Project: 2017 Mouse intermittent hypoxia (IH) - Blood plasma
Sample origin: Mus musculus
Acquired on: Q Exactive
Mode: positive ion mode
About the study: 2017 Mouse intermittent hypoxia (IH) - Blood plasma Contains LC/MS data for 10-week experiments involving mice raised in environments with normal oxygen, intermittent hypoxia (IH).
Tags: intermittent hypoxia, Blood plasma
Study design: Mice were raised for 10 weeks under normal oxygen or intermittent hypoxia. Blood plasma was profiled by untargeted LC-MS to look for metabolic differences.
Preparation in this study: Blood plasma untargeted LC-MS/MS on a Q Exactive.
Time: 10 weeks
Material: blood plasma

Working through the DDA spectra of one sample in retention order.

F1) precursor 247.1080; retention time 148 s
+++ (> 25 %): [130.0657 [C9H8N+ indolylmethyl (quinolinium)] / 159.0919 [C10H11N2+ tryptophan immonium] / 188.0713 [C11H10NO2+ (piece *C(Cc1c[nH]c2ccccc12)C(=O)O)] / 201.1031 [C12H13N2O+ (loss of CH2O2)]]
++ (5–25 %): [132.0813 [C9H10N+ (piece *Cc1c[nH]c2ccccc12)] / 146.0605 [C9H8NO+ (loss of C4H7NO2)] / 160.0951 / 170.0603 [C11H8NO+ (loss of C2H7NO2)] / 187.0872 [C11H11N2O+ (loss of C2H4O2)] / 189.0747 / 202.1064 / 205.0977 [C11H13N2O2+ (loss of C2H2O)] / 229.0975 [C13H13N2O2+ (loss of H2O)]]
+ (≤ 5 %): [118.0654 [C8H8N+ (piece *c1c[nH]c2ccccc12)] / 131.0690 / 144.0812 [C10H10N+ (loss of C3H5NO3)] / 160.0759 [C10H10NO+ (loss of C3H5NO2)] / 169.0763 [C11H9N2+ (loss of C2H6O3)] / 183.0922 [C12H11N2+ (loss of CH2O2 + H2O)] / 184.0763 [C12H10NO+ (loss of CH5NO2)] / 206.1013 / 247.1078 [C13H15N2O3+ (precursor)]]
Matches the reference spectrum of N-Acetyltryptophan. Formula C13H14N2O3, ion [M+H]+, structure CC(=O)NC(Cc1c[nH]c2ccccc12)C(=O)O.

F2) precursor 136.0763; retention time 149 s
+++ (> 25 %): [71.0295 / 91.0543 [C7H7+ (loss of CH3NO)] / 94.0653 [C6H8N+ (loss of C2H2O)] / 136.0763 [C8H10NO+ (precursor)]]
++ (5–25 %): [72.0282 / 79.0546 [C6H7+ (loss of C2H3NO)] / 80.0346 / 81.0701 [C6H9+ (loss of C2HNO)] / 83.0377 / 87.0042 / 92.0577 / 94.0120 / 95.0605 / 96.0445 [C5H6NO+ (loss of C3H4)] / 97.0399 / 108.0447 [C6H6NO+ (loss of C2H4)] / 109.0652 [C7H9O+ (loss of HCN)] / 109.0762 / 110.0604 [C6H8NO+ (loss of C2H2)] / 113.9641 / 118.0654 [C8H8N+ (loss of H2O)] / 120.0448 [C7H6NO+ (loss of CH4)]]
Composition C8H10NO+; not identified further.

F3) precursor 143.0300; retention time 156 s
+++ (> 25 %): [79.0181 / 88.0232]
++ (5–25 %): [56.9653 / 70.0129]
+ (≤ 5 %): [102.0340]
No confident match or formula.

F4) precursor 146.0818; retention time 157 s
+++ (> 25 %): [58.0657 [C3H8N+ (loss of C3H4O3)] / 72.0811 [C4H10N+ (loss of C2H2O3)] / 81.0146 / 84.0446 [C4H6NO+ (loss of C2H6O2)] / 90.0197 [C2H4NO3+ (loss of C4H8)] / 99.0442 [C5H7O2+ (loss of CH5NO)] / 100.0759 [C5H10NO+ (loss of CH2O2)] / 102.0552 [C4H8NO2+ (loss of C2H4O)] / 116.0710 [C5H10NO2+ (loss of CH2O)] / 118.0655 / 123.9649 / 130.0504 [C5H8NO3+ (loss of CH4)]]
++ (5–25 %): [71.0495 [C4H7O+ (loss of C2H5NO2)] / 72.0448 [C3H6NO+ (loss of C3H6O2)] / 83.0494 [C5H7O+ (loss of CH5NO2)] / 84.0810 [C5H10N+ (loss of CH2O3)] / 92.0182 / 100.0476 / 100.1123 / 122.0197 / 128.0711 [C6H10NO2+ (loss of H2O)] / 146.0817 [C6H12NO3+ (precursor)]]
Ion C6H12NO3+, likely [M+H]+ of C6H11NO3; structure open. Class: Carboxylic acids and derivatives.
Candidates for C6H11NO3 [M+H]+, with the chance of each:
- N-Isobutyrylglycine, CC(C)C(=O)NCC(=O)O: 0.06
- N-butyrylglycine, CCCC(=O)NCC(=O)O: 0.04
- 2-acetamidobutanoic acid, CCC(NC(C)=O)C(=O)O: 0.03
- not listed: 0.87

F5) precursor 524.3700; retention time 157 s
+++ (> 25 %): [104.1072 [C5H14NO+] / 184.0740 [C5H15NO4P+]]
++ (5–25 %): [86.0966 [C5H12N+] / 125.0004 [C2H6O4P+] / 185.0772]
+ (≤ 5 %): [105.1106 / 524.3726 [C26H55NO7P+ (precursor)]]
LPC 18:0, C26H54NO7P, [M+H]+; lysophosphatidylcholine by its class-specific fragments. Branching and the place of the chain on the backbone are not determined.

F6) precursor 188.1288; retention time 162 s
+++ (> 25 %): [76.0396 [C2H6NO2+ (loss of C7H12O)] / 95.0857 [C7H11+ (loss of C2H7NO3)] / 100.1123 [C6H14N+ (loss of C3H4O3)] / 102.0552 [C4H8NO2+ (loss of C5H10O)]]
++ (5–25 %): [56.0500 [C3H6N+ (loss of C6H12O3)] / 58.0657 [C3H8N+ (loss of C6H10O3)] / 84.9599 / 85.1014 [C6H13+ (loss of C3H5NO3)] / 86.0603 [C4H8NO+ (loss of C5H10O2)] / 86.0966 [C5H12N+ (loss of C4H6O3)] / 88.0217 / 88.9527 / 96.0891 / 113.0964 [C7H13O+ (loss of C2H5NO2)] / 146.0607 / 146.1181 [C7H16NO2+ (loss of C2H2O)] / 148.9774 / 166.9879]
+ (≤ 5 %): [57.0704 [C4H9+ (loss of C5H9NO3)] / 121.9666 / 128.1074 [C7H14NO+ (loss of C2H4O2)] / 166.0294]
Ion C9H18NO3+, likely [M+H]+ of C9H17NO3; structure open. Class: Carboxylic acids and derivatives.

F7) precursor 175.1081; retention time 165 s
+++ (> 25 %): [86.0602 [C4H8NO+ (loss of C3H7NO2)] / 102.0552 [C4H8NO2+ (loss of C3H7NO)] / 130.0504 [C5H8NO3+ (loss of C2H7N)]]
++ (5–25 %): [56.0500 [C3H6N+ (loss of C4H9NO3)] / 72.0811 [C4H10N+ (loss of C3H5NO3)] / 88.0217 / 106.9922 / 125.0030 / 130.0327 / 130.0656 / 131.0538 / 147.1132 [C6H15N2O2+ (loss of CO)] / 151.9373 / 175.1082 [C7H15N2O3+ (precursor)]]
+ (≤ 5 %): [58.0656 [C3H8N+ (loss of C4H7NO3)] / 86.0967 / 97.0078 / 118.0866 / 128.9511 / 135.0034 / 146.1009 / 146.9618]
Composition C7H15N2O3+; not identified further.

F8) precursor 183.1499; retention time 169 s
+++ (> 25 %): [72.0811 [C4H10N+ (loss of C6H9NO)]]
++ (5–25 %): [57.0704 [C4H9+ (loss of C6H10N2O)] / 100.0759 [C5H10NO+ (loss of C5H9N)] / 156.1386 [C9H18NO+ (loss of HCN)]]
+ (≤ 5 %): [73.0845 / 84.9599 / 113.9641]
Composition C10H19N2O+; not identified further.

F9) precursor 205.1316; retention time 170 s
+++ (> 25 %): [85.0286 / 116.0533 / 120.0812 [C8H10N+ (loss of C2H8NNaO)] / 130.0505 / 178.1207 [C9H17NNaO+ (loss of HCN)] / 188.0712 / 205.1319 [C10H18N2NaO+ (precursor)]]
++ (5–25 %): [58.0657 [C3H8N+ (loss of C7H10NNaO)] / 60.0813 [C3H10N+ (loss of C7H8NNaO)] / 72.0811 [C4H10N+ (loss of C6H8NNaO)] / 80.9481 / 86.0320 / 113.9642 / 116.0709 / 128.9514 / 131.0497 / 146.0606 / 163.9403 / 165.0549 / 165.1145 [C10H15NO+•] / 175.0320 / 179.1239]
Ion C10H18N2NaO+, likely [M+Na]+ of C10H18N2O; structure open. Another ion of the same compound would help confirm this.

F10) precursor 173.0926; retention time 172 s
+++ (> 25 %): [58.0657 [C3H8N+ (loss of C4H5NO3)] / 102.0552 [C4H8NO2+ (loss of C3H5NO)] / 145.0977 [C6H13N2O2+ (loss of CO)]]
++ (5–25 %): [56.0500 [C3H6N+ (loss of C4H7NO3)] / 72.0811 [C4H10N+ (loss of C3H3NO3)] / 86.0602 [C4H8NO+ (loss of C3H5NO2)] / 86.0966 [C5H12N+ (loss of C2HNO3)] / 99.0919 [C5H11N2+ (loss of C2H2O3)] / 122.0196 / 130.0504 [C5H8NO3+ (loss of C2H5N)] / 132.1025 / 146.1009 / 149.9407 / 150.0146 / 173.0926 [C7H13N2O3+ (precursor)]]
+ (≤ 5 %): [70.0655 [C4H8N+ (loss of C3H5NO3)] / 88.0217 / 101.1075 [C5H13N2+ (loss of C2O3)] / 116.0710 / 130.0326 / 131.9304 / 132.0041]
Ion C7H13N2O3+, likely [M+H]+ of C7H12N2O3; structure open.
Candidates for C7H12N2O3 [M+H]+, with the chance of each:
- 2-(4-methyl-2-oxopiperazin-1-yl)acetic acid, CN1CCN(CC(=O)O)C(=O)C1: 0.09
- 1,4-dimethyl-5-oxopiperazine-2-carboxylic acid, CN1CC(C(=O)O)N(C)CC1=O: 0.04
- not listed: 0.87

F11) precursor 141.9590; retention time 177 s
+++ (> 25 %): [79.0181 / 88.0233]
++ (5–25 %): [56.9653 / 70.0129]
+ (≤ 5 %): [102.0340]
Unknown.

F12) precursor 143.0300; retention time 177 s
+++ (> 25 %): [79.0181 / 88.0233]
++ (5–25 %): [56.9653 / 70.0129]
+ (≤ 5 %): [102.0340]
Unknown.

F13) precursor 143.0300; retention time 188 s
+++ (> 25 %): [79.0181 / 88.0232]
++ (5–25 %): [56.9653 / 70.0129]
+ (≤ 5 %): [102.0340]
No annotation.

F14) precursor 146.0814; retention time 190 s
+++ (> 25 %): [58.0656 [C3H8N+ (loss of C3H4O3)] / 72.0811 [C4H10N+ (loss of C2H2O3)] / 81.0145 / 84.0446 [C4H6NO+ (loss of C2H6O2)] / 90.0197 [C2H4NO3+ (loss of C4H8)] / 100.0759 [C5H10NO+ (loss of CH2O2)] / 102.0552 [C4H8NO2+ (loss of C2H4O)] / 116.0709 [C5H10NO2+ (loss of CH2O)] / 118.0654 / 123.9648 / 130.0504 [C5H8NO3+ (loss of CH4)]]
++ (5–25 %): [71.0494 [C4H7O+ (loss of C2H5NO2)] / 72.0447 [C3H6NO+ (loss of C3H6O2)] / 83.0130 [C4H3O2+ (loss of C2H9NO)] / 84.0810 [C5H10N+ (loss of CH2O3)] / 92.0182 / 99.0442 [C5H7O2+ (loss of CH5NO)] / 100.1122 / 122.0196 / 124.0154 / 128.0710 [C6H10NO2+ (loss of H2O)] / 130.0869]
Ion C6H12NO3+, likely [M+H]+ of C6H11NO3; structure open. Class: Carboxylic acids and derivatives.
Candidates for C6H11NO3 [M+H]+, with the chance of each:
- N-Isobutyrylglycine, CC(C)C(=O)NCC(=O)O: 0.06
- N-butyrylglycine, CCCC(=O)NCC(=O)O: 0.04
- 2-acetamidobutanoic acid, CCC(NC(C)=O)C(=O)O: 0.03
- not listed: 0.87

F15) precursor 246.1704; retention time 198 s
+++ (> 25 %): [109.1015 [C8H13+ (loss of C4H11NO4)] / 123.1173 [C9H15+ (loss of C3H9NO4)] / 124.0875 / 127.1123 [C8H15O+ (loss of C4H9NO3)] / 179.1071 [C11H15O2+ (loss of CH9NO2)] / 197.1181 [C11H17O3+ (loss of CH7NO)] / 211.1333 [C12H19O3+ (loss of H2O + NH3)]]
++ (5–25 %): [95.0494 [C6H7O+ (loss of C6H17NO3)] / 110.1049 / 133.1017 [C10H13+ (loss of C2H11NO4)] / 137.0966 [C9H13O+ (loss of C3H11NO3)] / 155.1071 [C9H15O2+ (loss of C3H9NO2)] / 161.0962 [C11H13O+ (loss of CH11NO3)] / 173.1176 [C9H17O3+ (loss of C3H7NO)] / 176.9723 / 198.1214]
+ (≤ 5 %): [85.0286 [C4H5O2+ (loss of C8H19NO2)] / 119.0860 [C9H11+ (loss of C3H13NO4)] / 128.1156 / 180.1104 / 228.1236 / 230.1392 [C11H20NO4+ (loss of CH4)]]
Ion C12H24NO4+, likely [M+NH4]+ of C12H20O4; structure open.

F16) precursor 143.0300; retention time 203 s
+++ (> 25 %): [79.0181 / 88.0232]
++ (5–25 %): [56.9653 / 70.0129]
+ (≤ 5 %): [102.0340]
Unassigned.

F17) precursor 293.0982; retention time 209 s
+++ (> 25 %): [132.0661 [C5H10NO3+ (loss of C5H7NO5)] / 160.0606 [C6H10NO4+ (piece *CCN(CC(=O)O)CC(=O)O)]]
++ (5–25 %): [80.9481 / 86.0602 [C4H8NO+] / 88.0394 [C3H6NO2+] / 114.0554 [C5H8NO2+ (loss of C5H9NO6)] / 161.0638 / 293.0982 [C10H17N2O8+ (precursor)]]
+ (≤ 5 %): [58.0656 / 74.0604 [C3H8NO+] / 90.9768 / 102.0552 [C4H8NO2+ (loss of C6H9NO6)] / 133.0694 / 247.0927 [C9H15N2O6+ (loss of CH2O2)]]
[M+H]+, C10H16N2O8, O=C(O)CN(CCN(CC(=O)O)CC(=O)O)CC(=O)O, EDTA [level 2]

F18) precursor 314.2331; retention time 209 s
+++ (> 25 %): [85.0286 [C4H5O2+] / 314.2329 [C17H32NO4+ (precursor)]]
++ (5–25 %): [60.0812 [C3H10N+] / 69.0702 [C5H9+] / 81.0701 [C6H9+] / 109.1015 [C8H13+] / 153.1278 [C10H17O+ (loss of C7H15NO3)] / 255.1591 [C14H23O4+ (loss of C3H9N)]]
+ (≤ 5 %): [86.0319 / 95.0856 / 111.1171 / 135.1173 / 232.9288 / 268.9116]
[M+H]+ of CAR 10:1, C17H31NO4 (rule-based lipid annotation).

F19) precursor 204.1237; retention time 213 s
+++ (> 25 %): [85.0286 [C4H5O2+ (loss of C5H13NO2)] / 163.0479 / 204.1236 [C9H18NO4+ (precursor)]]
++ (5–25 %): [60.0449 [C2H6NO+ (loss of C7H12O3)] / 60.0813 [C3H10N+ (loss of C6H8O4)] / 72.0811 [C4H10N+ (loss of C5H8O4)] / 86.0966 [C5H12N+ (loss of C4H6O4)] / 87.0442 [C4H7O2+ (loss of C5H11NO2)] / 113.9640 / 126.0554 [C6H8NO2+ (loss of C3H10O2)] / 126.1281 [C8H16N+ (loss of CH2O4)] / 130.0504 [C5H8NO3+ (loss of C4H10O)] / 139.9830 / 145.0499 [C6H9O4+ (loss of C3H9N)]]
+ (≤ 5 %): [86.0319 / 97.0285 [C5H5O2+ (loss of C4H13NO2)] / 114.0553 / 116.0531 / 131.9747 / 144.0659 / 144.1022 [C7H14NO2+ (loss of C2H4O2)] / 188.0714]
Composition C9H18NO4+; not identified further.

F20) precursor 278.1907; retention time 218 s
+++ (> 25 %): [91.0542 [C7H7+ benzyl/tropylium] / 105.0699 [C8H9+ (loss of C12H15N)] / 117.0700 [C9H9+ (loss of C11H15N)] / 233.1324 [C18H17+ (loss of C2H7N)] / 278.1902 [C20H24N+ (precursor)]]
++ (5–25 %): [58.0655 [C3H8N+ dimethyliminium] / 84.0808 [C5H10N+ (loss of C15H14)] / 92.0575 / 106.0733 / 118.0733 / 129.0700 [C10H9+ (loss of C10H15N)] / 155.0856 [C12H11+ (loss of C8H13N)] / 178.0778 / 179.0860 [C14H11+ (loss of C6H13N)] / 191.0858 [C15H11+ (loss of C5H13N)] / 205.1015 [C16H13+ (piece *C=C1c2ccccc2CCc2ccccc21)] / 218.1089 [C17H14+•] / 234.1357]
+ (≤ 5 %): [141.0701 [C11H9+ (loss of C9H15N)] / 192.0883 / 193.1018 [C15H13+ (loss of C5H11N)] / 204.0937]
[M+H]+, C20H23N, c12ccccc1C(=CCCN(C)C)c1ccccc1CC2, Amitriptyline [level 2]

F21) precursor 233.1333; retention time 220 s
+++ (> 25 %): [91.0543 [C7H7+ (loss of C11H10)] / 105.0701 [C8H9+ (loss of C10H8)] / 233.1328 [C18H17+ (precursor)]]
++ (5–25 %): [117.0702 [C9H9+ (loss of C9H8)] / 155.0858 [C12H11+ (loss of C6H6)] / 191.0862 [C15H11+ (loss of C3H6)] / 204.0942 / 205.1019 [C16H13+ (loss of C2H4)] / 218.1093 [C17H14+•]]
+ (≤ 5 %): [92.0577 / 106.0735 / 118.0735 / 129.0703 [C10H9+ (loss of C8H8)] / 141.0705 / 156.0891 / 178.0782 / 179.0870 / 192.0894 / 203.0864 [C16H11+ (loss of C2H6)] / 206.1051 / 219.1126]
Composition C18H17+; not identified further.

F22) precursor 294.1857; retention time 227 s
+++ (> 25 %): [91.0544 [C7H7+] / 105.0702 [C8H9+ (loss of C12H15NO)] / 117.0702 [C9H9+ (loss of C11H15NO)] / 233.1328 [C18H17+ (loss of C2H7NO)] / 294.1857 [C20H24NO+ (precursor)]]
++ (5–25 %): [92.0577 / 118.0735 / 155.0859 [C12H11+ (loss of C8H13NO)] / 191.0862 [C15H11+ (loss of C5H13NO)] / 205.1020 [C16H13+ (loss of C4H11NO)] / 218.1094 [C17H14+•] / 234.1362]
+ (≤ 5 %): [106.0735 / 129.0703 / 141.0704 / 178.0782 / 179.0863 [C14H11+ (loss of C6H13NO)] / 192.0890 / 204.0940 / 219.1125]
Composition C20H24NO+; not identified further. Class: Dibenzocycloheptenes.

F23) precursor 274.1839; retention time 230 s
+++ (> 25 %): [81.0701 [C6H9+ (loss of C8H19NO2S)] / 95.0857 [C7H11+ (loss of C7H17NO2S)] / 137.1331 [C10H17+ (loss of C4H11NO2S)] / 161.1328 [C12H17+ (loss of C2H11NO2S)] / 179.1436 [C12H19O+ (loss of C2H9NOS)]]
++ (5–25 %): [67.0546 [C5H7+] / 69.0702 [C5H9+] / 91.0543 [C7H7+ (loss of C7H21NO2S)] / 93.0701 [C7H9+ (loss of C7H19NO2S)] / 105.0702 [C8H9+ (loss of C6H19NO2S)] / 107.0858 [C8H11+ (loss of C6H17NO2S)] / 109.1014 [C8H13+ (loss of C6H15NO2S)] / 119.0860 [C9H11+ (loss of C5H17NO2S)] / 121.1016 [C9H13+ (loss of C5H15NO2S)] / 133.1017 [C10H13+ (loss of C4H15NO2S)] / 135.1174 [C10H15+ (loss of C4H13NO2S)] / 138.1365 / 162.1361 / 180.1470 / 185.0718 / 257.1574 [C14H25O2S+ (loss of NH3)]]
+ (≤ 5 %): [83.0858 [C6H11+ (loss of C8H17NO2S)]]
Composition C14H28NO2S+; not identified further.

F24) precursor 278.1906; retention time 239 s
+++ (> 25 %): [91.0543 [C7H7+ benzyl/tropylium] / 105.0701 [C8H9+ (loss of C12H15N)] / 117.0702 [C9H9+ (loss of C11H15N)] / 233.1328 [C18H17+ (loss of C2H7N)] / 278.1906 [C20H24N+ (precursor)]]
++ (5–25 %): [84.0810 [C5H10N+ (loss of C15H14)] / 155.0858 [C12H11+ (loss of C8H13N)] / 191.0861 [C15H11+ (loss of C5H13N)] / 205.1019 [C16H13+ (piece *C=C1c2ccccc2CCc2ccccc21)] / 218.1093 [C17H14+•] / 234.1361]
+ (≤ 5 %): [58.0656 [C3H8N+ dimethyliminium] / 92.0577 / 106.0735 / 118.0735 / 129.0702 [C10H9+ (loss of C10H15N)] / 178.0781 / 179.0863 [C14H11+ (loss of C6H13N)] / 192.0886 / 193.1020 [C15H13+ (loss of C5H11N)] / 204.0940 / 219.1127]
[M+H]+, C20H23N, CN(C)CCC=C1c2ccccc2CCc2ccccc21, Amitriptyline [level 2]

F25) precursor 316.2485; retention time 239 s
+++ (> 25 %): [85.0286 [C4H5O2+] / 316.2486 [C17H34NO4+ (precursor)]]
++ (5–25 %): [60.0813 [C3H10N+] / 155.1434 [C10H19O+ (loss of C7H15NO3)] / 257.1750 [C14H25O4+ (loss of C3H9N)]]
+ (≤ 5 %): [86.0319 / 144.1024 [C7H14NO2+ (loss of C10H20O2)]]
C17H33NO4, seen as [M+H]+: CAR 10:0.
